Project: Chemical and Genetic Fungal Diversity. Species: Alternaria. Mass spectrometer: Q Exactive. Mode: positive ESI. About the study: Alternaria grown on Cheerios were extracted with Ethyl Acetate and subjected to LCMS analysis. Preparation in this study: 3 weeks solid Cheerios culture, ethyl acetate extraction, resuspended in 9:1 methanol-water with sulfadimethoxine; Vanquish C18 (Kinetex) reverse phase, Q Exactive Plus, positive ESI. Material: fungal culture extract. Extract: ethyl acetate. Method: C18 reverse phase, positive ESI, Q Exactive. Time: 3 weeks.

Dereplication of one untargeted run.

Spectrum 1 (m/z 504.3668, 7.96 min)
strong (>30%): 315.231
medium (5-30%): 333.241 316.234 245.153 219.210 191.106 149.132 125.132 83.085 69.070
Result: Composition C30H50NO5+; not identified further.

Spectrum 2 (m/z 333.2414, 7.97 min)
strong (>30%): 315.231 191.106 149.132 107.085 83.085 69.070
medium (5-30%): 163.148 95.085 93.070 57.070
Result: Composition C21H33O3+; not identified further. Likely class: Prenol lipids.

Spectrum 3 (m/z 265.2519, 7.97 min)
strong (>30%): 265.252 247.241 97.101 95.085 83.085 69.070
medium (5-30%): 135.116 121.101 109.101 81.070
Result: Composition C18H33O+; not identified further. Likely class: Fatty Acyls. May be an in-source fragment.

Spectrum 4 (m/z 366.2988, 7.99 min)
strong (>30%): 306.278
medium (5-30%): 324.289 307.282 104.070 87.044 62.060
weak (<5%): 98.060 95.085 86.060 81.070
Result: Ion C22H40NO3+, likely [M+H]+ of C22H39NO3; structure open. Likely class: Fatty Acyls.
Possible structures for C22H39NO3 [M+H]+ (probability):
  22% CCCCCC=CCC=CCCCCCCCC(=O)NCCOC(C)=O (in silico)
  78% other

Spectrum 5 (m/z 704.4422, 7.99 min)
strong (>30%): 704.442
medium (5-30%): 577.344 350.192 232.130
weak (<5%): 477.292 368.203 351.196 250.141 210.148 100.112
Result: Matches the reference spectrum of Enniatin A. Formula C36H63N3O9, ion [M+Na]+, structure C1(=O)C(C(C)C)OC(=O)C(C(C)CC)N(C)C(=O)C(C(C)C)OC(=O)C(C(C)CC)N(C)C(=O)C(C(C)C)OC(=O)C(C(C)CC)N1C. Regioisomers cannot be ruled out by MS2. (Peptidomimetics)

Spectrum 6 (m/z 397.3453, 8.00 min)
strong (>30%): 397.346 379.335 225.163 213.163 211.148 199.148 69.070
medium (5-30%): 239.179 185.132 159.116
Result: Composition C28H45O+; not identified further. Likely class: Steroids and steroid derivatives.

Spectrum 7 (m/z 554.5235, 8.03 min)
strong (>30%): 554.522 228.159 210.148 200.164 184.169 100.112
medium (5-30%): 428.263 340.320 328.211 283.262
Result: Formula C33H67N3O3 ([M+H]+), rings plus double bonds: 2. No structure assigned.

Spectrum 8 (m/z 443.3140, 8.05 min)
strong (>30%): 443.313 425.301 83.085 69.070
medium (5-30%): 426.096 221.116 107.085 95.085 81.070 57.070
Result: Composition C28H43O4+; not identified further.

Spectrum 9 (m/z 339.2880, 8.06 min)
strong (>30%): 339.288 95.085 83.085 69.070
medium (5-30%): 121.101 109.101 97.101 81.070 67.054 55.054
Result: Composition C21H39O3+; not identified further. Likely class: Glycerolipids.

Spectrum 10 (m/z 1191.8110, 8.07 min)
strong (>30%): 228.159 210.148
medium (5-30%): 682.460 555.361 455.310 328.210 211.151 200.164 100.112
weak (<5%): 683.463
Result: Unknown.

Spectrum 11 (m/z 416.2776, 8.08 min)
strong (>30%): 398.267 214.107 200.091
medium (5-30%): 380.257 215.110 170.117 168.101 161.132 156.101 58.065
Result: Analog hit: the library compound | CCC(C)c1c(O)c(C(=O)C2C3C(C)CC(C)CC3C=CC2C2(C)OC2C)c(O)n1C | [M+H]+ | delta -14.0157 | -CH2. Likely C25H37NO4, observed as [M+H]+. Treat the relationship as a lead only.

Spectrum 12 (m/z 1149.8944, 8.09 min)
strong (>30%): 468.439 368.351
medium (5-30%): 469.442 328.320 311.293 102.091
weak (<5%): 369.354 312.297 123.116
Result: No confident match or formula.
